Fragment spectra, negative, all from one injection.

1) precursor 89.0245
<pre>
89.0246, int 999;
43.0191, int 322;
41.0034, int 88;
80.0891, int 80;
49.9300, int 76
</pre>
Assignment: The ion is C3H5O3-. Retention 6.2 min. Energy setting: 77.
Assigned peaks: 41.0034 C2HO- loss of CH4O2; 43.0191 C2H3O- loss of CH2O2; 89.0246 C3H5O3- precursor

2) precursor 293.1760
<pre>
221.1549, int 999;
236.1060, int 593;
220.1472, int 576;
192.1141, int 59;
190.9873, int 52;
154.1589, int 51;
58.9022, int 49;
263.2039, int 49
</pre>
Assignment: Precursor ion composition C17H25O4-; no structure assigned. Retention 6.1 min. Energy setting: 77.
Assigned peaks: 220.1472 C14H20O2-•; 221.1549 C14H21O2- loss of C3H4O2; 236.1060 C13H16O4-•

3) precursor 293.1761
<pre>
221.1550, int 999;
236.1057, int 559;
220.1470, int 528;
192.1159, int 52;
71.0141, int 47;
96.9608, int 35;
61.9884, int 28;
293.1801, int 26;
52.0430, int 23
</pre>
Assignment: Unassigned. Retention 5.3 min. Energy setting: 77.

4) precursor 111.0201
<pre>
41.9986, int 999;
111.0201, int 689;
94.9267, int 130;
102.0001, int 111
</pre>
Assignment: The ion is C4H3N2O2-. Retention 6.1 min. Energy setting: 77.
Assigned peaks: 41.9986 CNO- loss of C3H3NO; 111.0201 C4H3N2O2- precursor

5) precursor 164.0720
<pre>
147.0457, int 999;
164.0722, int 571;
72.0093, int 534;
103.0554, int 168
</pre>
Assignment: C9H11NO2, seen as [M-H]-; assigned to Phenylalanine, NC(Cc1ccccc1)C(=O)O. Likely class: Carboxylic acids and derivatives. Retention 5.2 min. Energy setting: 77.
Assigned peaks: 72.0093 C2H2NO2- loss of C7H8; 103.0554 C8H7- loss of CH3NO2; 147.0457 C9H7O2- loss of NH3; 164.0722 C9H10NO2- precursor
Candidates for C9H11NO2 [M-H]-, with the chance of each: Phenylalanine, NC(Cc1ccccc1)C(=O)O 0.97; none of these 0.03

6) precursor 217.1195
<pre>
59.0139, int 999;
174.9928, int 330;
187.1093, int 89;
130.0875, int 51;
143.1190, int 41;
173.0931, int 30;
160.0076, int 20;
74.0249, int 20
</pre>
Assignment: The ion is C9H17N2O4-. Retention 5.9 min. Energy setting: 77.
Assigned peaks: 59.0139 C2H3O2-; 130.0875 C6H12NO2- loss of C3H5NO2; 143.1190 C7H15N2O- loss of C2H2O3; 187.1093 C8H15N2O3- loss of CH2O

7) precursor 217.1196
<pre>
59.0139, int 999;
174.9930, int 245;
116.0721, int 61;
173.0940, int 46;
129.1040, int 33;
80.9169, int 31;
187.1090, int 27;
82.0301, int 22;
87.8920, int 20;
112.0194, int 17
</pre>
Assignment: The ion is C9H17N2O4-. Retention 6.3 min. Energy setting: 77.
Assigned peaks: 59.0139 C2H3O2-; 116.0721 C5H10NO2-; 173.0940 C7H13N2O3- loss of C2H4O

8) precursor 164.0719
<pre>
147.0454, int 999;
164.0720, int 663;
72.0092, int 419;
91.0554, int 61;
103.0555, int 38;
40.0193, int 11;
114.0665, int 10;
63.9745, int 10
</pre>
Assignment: C9H11NO2, seen as [M-H]-; assigned to Phenylalanine, NC(Cc1ccccc1)C(=O)O. Likely class: Carboxylic acids and derivatives. Retention 4.9 min. Energy setting: 77.
Assigned peaks: 72.0092 C2H2NO2- loss of C7H8; 91.0554 C7H7- loss of C2H3NO2; 147.0454 C9H7O2- loss of NH3; 164.0720 C9H10NO2- precursor
Candidates for C9H11NO2 [M-H]-, with the chance of each: Phenylalanine, NC(Cc1ccccc1)C(=O)O 0.97; none of these 0.03

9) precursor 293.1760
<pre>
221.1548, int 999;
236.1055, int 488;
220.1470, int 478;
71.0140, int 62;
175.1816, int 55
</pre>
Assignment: Level 4: C17H25O4-. Retention 5.5 min. Energy setting: 77.
Assigned peaks: 71.0140 C3H3O2-; 220.1470 C14H20O2-•; 221.1548 C14H21O2- loss of C3H4O2; 236.1055 C13H16O4-•

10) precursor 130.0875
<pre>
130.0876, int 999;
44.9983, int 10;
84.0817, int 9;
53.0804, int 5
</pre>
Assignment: The ion is C6H12NO2-. Likely class: Carboxylic acids and derivatives. Retention 5.1 min. Energy setting: 77.
Assigned peaks: 44.9983 CHO2- loss of C5H11N; 84.0817 C5H10N- loss of CH2O2; 130.0876 C6H12NO2- precursor

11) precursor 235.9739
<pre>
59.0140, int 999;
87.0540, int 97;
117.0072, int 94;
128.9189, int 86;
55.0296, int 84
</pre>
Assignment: Unassigned. Retention 5.6 min. Energy setting: 77.

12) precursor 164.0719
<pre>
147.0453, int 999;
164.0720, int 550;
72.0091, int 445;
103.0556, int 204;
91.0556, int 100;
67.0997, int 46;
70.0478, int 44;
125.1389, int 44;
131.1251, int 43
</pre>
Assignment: C9H11NO2, seen as [M-H]-; assigned to Phenylalanine, NC(Cc1ccccc1)C(=O)O. Likely class: Carboxylic acids and derivatives. Retention 5.1 min. Energy setting: 77.
Assigned peaks: 72.0091 C2H2NO2- loss of C7H8; 91.0556 C7H7- loss of C2H3NO2; 103.0556 C8H7- loss of CH3NO2; 147.0453 C9H7O2- loss of NH3; 164.0720 C9H10NO2- precursor
Candidates for C9H11NO2 [M-H]-, with the chance of each: Phenylalanine, NC(Cc1ccccc1)C(=O)O 0.96; none of these 0.04

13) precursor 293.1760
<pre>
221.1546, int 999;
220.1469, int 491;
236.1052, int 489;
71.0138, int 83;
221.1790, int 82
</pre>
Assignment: Precursor ion composition C17H25O4-; no structure assigned. Retention 6.2 min. Energy setting: 77.
Assigned peaks: 71.0138 C3H3O2-; 220.1469 C14H20O2-•; 221.1546 C14H21O2- loss of C3H4O2; 236.1052 C13H16O4-•

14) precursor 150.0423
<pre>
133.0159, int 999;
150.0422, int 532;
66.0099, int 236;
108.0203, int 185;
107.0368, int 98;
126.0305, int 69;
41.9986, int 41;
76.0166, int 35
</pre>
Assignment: Putatively guanine (C5H5N5O, [M-H]-): c1(N)nc(=O)c2[nH]cnc2[nH]1 No standard was run, so an isomer is possible. Belongs to Imidazopyrimidines. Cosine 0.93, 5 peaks. Retention 5.0 min. Energy setting: 77.
Assigned peaks: 107.0368 C4H3N4- loss of HNCO; 108.0203 C4H2N3O- loss of CH2N2; 150.0422 C5H4N5O- precursor

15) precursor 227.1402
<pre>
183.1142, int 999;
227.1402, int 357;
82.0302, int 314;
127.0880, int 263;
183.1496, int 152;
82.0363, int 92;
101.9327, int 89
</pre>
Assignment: Ion C11H19N2O3-, likely [M-H]- of C11H20N2O3; structure open. Retention 5.1 min. Energy setting: 77.
Assigned peaks: 82.0302 C4H4NO-; 127.0880 C6H11N2O-; 183.1142 C9H15N2O2- loss of C2H4O; 183.1496 C10H19N2O- loss of CO2; 227.1402 C11H19N2O3- precursor

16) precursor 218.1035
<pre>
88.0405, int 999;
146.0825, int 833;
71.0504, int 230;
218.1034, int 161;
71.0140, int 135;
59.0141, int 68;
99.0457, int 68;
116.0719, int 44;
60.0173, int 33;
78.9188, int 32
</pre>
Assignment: Putatively pantothenic acid (C9H17NO5, [M-H]-): CC(C)(CO)C(O)C(=O)NCCC(=O)O A positional isomer or stereoisomer could give the same spectrum. Compound class: Organic oxygen compounds / Organooxygen compounds. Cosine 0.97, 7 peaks. Retention 6.2 min. Energy setting: 77.
Assigned peaks: 59.0141 C2H3O2- acetate or sugar cross-ring ion; 71.0140 C3H3O2-; 71.0504 C4H7O-; 88.0405 C3H6NO2-; 99.0457 C5H7O2-; 116.0719 C5H10NO2-; 146.0825 C6H12NO3- loss of C3H4O2; 218.1034 C9H16NO5- precursor

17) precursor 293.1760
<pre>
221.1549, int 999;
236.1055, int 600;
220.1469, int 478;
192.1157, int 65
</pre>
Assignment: Ion C17H25O4-, likely [M-H]- of C17H26O4; structure open. Retention 5.4 min. Energy setting: 77.
Assigned peaks: 220.1469 C14H20O2-•; 221.1549 C14H21O2- loss of C3H4O2; 236.1055 C13H16O4-•
Candidates for C17H26O4 [M-H]-, with the chance of each: CC(C)(C)C1=CC(O)(CCC(=O)O)C=C(C(C)(C)C)C1=O 0.36; CCOC(=O)C1=CC(O)(C(C)(C)C)C(=O)C(C(C)(C)C)=C1 0.04; (3,5-ditert-butyl-4-hydroxyphenyl) 3-hydroxypropanoate, CC(C)(C)c1cc(OC(=O)CCO)cc(C(C)(C)C)c1O 0.04; none of these 0.56

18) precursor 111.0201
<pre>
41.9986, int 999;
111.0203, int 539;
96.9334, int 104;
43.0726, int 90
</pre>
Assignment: The ion is C4H3N2O2-. Retention 5.8 min. Energy setting: 77.
Assigned peaks: 41.9986 CNO- loss of C3H3NO; 111.0203 C4H3N2O2- precursor

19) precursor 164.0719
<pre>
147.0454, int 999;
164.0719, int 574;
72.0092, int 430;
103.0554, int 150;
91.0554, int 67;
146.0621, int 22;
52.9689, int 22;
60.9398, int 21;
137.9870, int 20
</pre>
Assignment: C9H11NO2, seen as [M-H]-; assigned to Phenylalanine, NC(Cc1ccccc1)C(=O)O. Likely class: Carboxylic acids and derivatives. Retention 5.0 min. Energy setting: 77.
Assigned peaks: 72.0092 C2H2NO2- loss of C7H8; 91.0554 C7H7- loss of C2H3NO2; 103.0554 C8H7- loss of CH3NO2; 147.0454 C9H7O2- loss of NH3; 164.0719 C9H10NO2- precursor
Candidates for C9H11NO2 [M-H]-, with the chance of each: Phenylalanine, NC(Cc1ccccc1)C(=O)O 0.97; none of these 0.03

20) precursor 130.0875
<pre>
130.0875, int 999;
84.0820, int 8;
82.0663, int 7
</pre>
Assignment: The ion is C6H12NO2-. Likely class: Carboxylic acids and derivatives. Retention 5.3 min. Energy setting: 77.
Assigned peaks: 82.0663 C5H8N- loss of CH4O2; 84.0820 C5H10N- loss of CH2O2; 130.0875 C6H12NO2- precursor

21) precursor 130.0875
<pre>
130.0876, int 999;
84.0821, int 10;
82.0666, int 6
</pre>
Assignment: The ion is C6H12NO2-. Likely class: Carboxylic acids and derivatives. Retention 5.1 min. Energy setting: 77.
Assigned peaks: 82.0666 C5H8N- loss of CH4O2; 84.0821 C5H10N- loss of CH2O2; 130.0876 C6H12NO2- precursor

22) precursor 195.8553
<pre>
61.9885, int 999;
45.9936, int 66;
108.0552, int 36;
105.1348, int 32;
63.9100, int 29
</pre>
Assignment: Not annotated. Retention 6.3 min. Energy setting: 77.

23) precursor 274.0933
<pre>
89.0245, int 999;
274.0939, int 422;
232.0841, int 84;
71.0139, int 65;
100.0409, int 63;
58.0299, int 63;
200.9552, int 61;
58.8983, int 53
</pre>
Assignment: Ion C11H16NO7-, likely [M-H]- of C11H17NO7; structure open. Retention 5.5 min. Energy setting: 77.
Assigned peaks: 58.0299 C2H4NO-; 71.0139 C3H3O2-; 89.0245 C3H5O3-; 100.0409 C4H6NO2-; 274.0939 C11H16NO7- precursor
Candidates for C11H17NO7 [M-H]-, with the chance of each: CC(O)=NC1C2OCC(O2)C(O)C1OC(C)C(=O)O 0.43; CC(=O)NC1C2COC(O2)C(O)C1OC(C)C(=O)O 0.06; none of these 0.51

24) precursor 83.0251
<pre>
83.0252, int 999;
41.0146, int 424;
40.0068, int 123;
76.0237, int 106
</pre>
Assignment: The ion is C3H3N2O-. Retention 6.3 min. Energy setting: 77.
Candidates for C3H4N2O [M-H]-, with the chance of each: 1,3-Dihydroimidazol-2-one, O=c1[nH]cc[nH]1 0.28; 4H-1,3-oxazol-5-imine, N=C1CN=CO1 0.04; Cyanoacetamide, N#CCC(N)=O 0.04; none of these 0.64

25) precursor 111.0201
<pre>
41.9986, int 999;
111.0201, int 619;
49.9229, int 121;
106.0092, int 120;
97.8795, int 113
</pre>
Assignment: The ion is C4H3N2O2-. Retention 6.0 min. Energy setting: 77.
Assigned peaks: 41.9986 CNO- loss of C3H3NO; 111.0201 C4H3N2O2- precursor

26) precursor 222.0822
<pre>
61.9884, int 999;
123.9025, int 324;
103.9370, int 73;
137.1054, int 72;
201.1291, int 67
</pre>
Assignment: Unassigned. Retention 5.7 min. Energy setting: 77.

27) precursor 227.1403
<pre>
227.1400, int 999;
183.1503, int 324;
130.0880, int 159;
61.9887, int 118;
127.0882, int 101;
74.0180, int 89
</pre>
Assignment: The ion is C11H19N2O3-. Likely class: Carboxylic acids and derivatives. Retention 5.6 min. Energy setting: 77.
Assigned peaks: 127.0882 C6H11N2O-; 130.0880 C6H12NO2- loss of C5H7NO; 183.1503 C10H19N2O- loss of CO2; 227.1400 C11H19N2O3- precursor

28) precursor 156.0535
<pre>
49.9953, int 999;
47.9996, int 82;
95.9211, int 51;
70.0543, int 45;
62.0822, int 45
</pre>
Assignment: No confident match or formula. Retention 6.3 min. Energy setting: 77.

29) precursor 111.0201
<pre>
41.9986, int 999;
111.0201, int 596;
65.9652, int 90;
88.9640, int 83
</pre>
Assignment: The ion is C4H3N2O2-. Retention 5.8 min. Energy setting: 77.
Assigned peaks: 41.9986 CNO- loss of C3H3NO; 111.0201 C4H3N2O2- precursor

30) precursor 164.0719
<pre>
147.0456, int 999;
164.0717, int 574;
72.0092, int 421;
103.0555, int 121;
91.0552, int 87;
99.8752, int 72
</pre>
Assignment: C9H11NO2, seen as [M-H]-; assigned to Phenylalanine, NC(Cc1ccccc1)C(=O)O. Likely class: Carboxylic acids and derivatives. Retention 5.1 min. Energy setting: 77.
Assigned peaks: 72.0092 C2H2NO2- loss of C7H8; 91.0552 C7H7- loss of C2H3NO2; 103.0555 C8H7- loss of CH3NO2; 147.0456 C9H7O2- loss of NH3; 164.0717 C9H10NO2- precursor
Candidates for C9H11NO2 [M-H]-, with the chance of each: Phenylalanine, NC(Cc1ccccc1)C(=O)O 0.97; none of these 0.03

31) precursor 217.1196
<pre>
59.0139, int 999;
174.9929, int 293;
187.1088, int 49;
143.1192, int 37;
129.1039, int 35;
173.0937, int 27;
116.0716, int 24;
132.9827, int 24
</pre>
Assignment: The ion is C9H17N2O4-. Retention 5.9 min. Energy setting: 77.
Assigned peaks: 59.0139 C2H3O2-; 187.1088 C8H15N2O3- loss of CH2O

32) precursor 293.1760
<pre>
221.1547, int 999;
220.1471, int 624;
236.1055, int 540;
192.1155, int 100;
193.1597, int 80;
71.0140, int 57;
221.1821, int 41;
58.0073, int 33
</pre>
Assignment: Unknown. Retention 6.0 min. Energy setting: 77.

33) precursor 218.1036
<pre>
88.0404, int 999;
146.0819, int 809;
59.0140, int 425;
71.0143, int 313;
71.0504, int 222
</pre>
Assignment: Putatively pantothenic acid (C9H17NO5, [M-H]-): OCC(C)(C)C(O)C(=O)NCCC(=O)O Isomers are not excluded. Class: Organic oxygen compounds > Organooxygen compounds. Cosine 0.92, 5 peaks. Retention 6.0 min. Energy setting: 77.
Assigned peaks: 59.0140 C2H3O2- acetate or sugar cross-ring ion; 71.0143 C3H3O2-; 71.0504 C4H7O-; 88.0404 C3H6NO2-; 146.0819 C6H12NO3- loss of C3H4O2

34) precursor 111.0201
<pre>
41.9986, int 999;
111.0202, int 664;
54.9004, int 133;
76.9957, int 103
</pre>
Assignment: The ion is C4H3N2O2-. Retention 5.4 min. Energy setting: 77.
Assigned peaks: 41.9986 CNO- loss of C3H3NO; 111.0202 C4H3N2O2- precursor

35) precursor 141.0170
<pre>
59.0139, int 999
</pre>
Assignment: The ion is C4H6NaO4-. This ion alone may not settle the call. Retention 5.3 min. Energy setting: 77.
Assigned peaks: 59.0139 C2H3O2- loss of C2H3NaO2

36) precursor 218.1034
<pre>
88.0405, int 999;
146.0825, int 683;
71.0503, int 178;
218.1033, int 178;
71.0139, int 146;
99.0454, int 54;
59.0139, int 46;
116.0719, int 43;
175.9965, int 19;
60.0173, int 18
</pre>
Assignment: C9H17NO5, seen as [M-H]-. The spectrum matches pantothenic acid, CC(C)(CO)C(O)C(=O)NCCC(=O)O (MSI level 2). Belongs to Organic oxygen compounds > Organooxygen compounds. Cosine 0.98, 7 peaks. Retention 6.4 min. Energy setting: 77.
Assigned peaks: 59.0139 C2H3O2- acetate or sugar cross-ring ion; 71.0139 C3H3O2-; 71.0503 C4H7O-; 88.0405 C3H6NO2-; 99.0454 C5H7O2-; 116.0719 C5H10NO2-; 146.0825 C6H12NO3- loss of C3H4O2; 218.1033 C9H16NO5- precursor

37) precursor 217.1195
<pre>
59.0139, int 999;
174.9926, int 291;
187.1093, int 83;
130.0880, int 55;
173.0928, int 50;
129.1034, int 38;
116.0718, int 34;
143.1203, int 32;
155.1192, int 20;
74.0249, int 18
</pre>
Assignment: The ion is C9H17N2O4-. Retention 6.1 min. Energy setting: 77.
Assigned peaks: 59.0139 C2H3O2-; 130.0880 C6H12NO2- loss of C3H5NO2; 173.0928 C7H13N2O3- loss of C2H4O; 187.1093 C8H15N2O3- loss of CH2O

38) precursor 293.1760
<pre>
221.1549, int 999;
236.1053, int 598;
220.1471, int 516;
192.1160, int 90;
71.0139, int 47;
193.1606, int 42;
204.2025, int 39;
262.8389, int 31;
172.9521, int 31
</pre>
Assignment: Unassigned. Retention 4.9 min. Energy setting: 77.

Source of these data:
Species: Escherichia coli
Acquired on: Thermo Orbitrap Exploris 240
Strain: clinical isolate
Material: bacterial cell pellet
Time: 0 h
Dose: 4x MIC
Title: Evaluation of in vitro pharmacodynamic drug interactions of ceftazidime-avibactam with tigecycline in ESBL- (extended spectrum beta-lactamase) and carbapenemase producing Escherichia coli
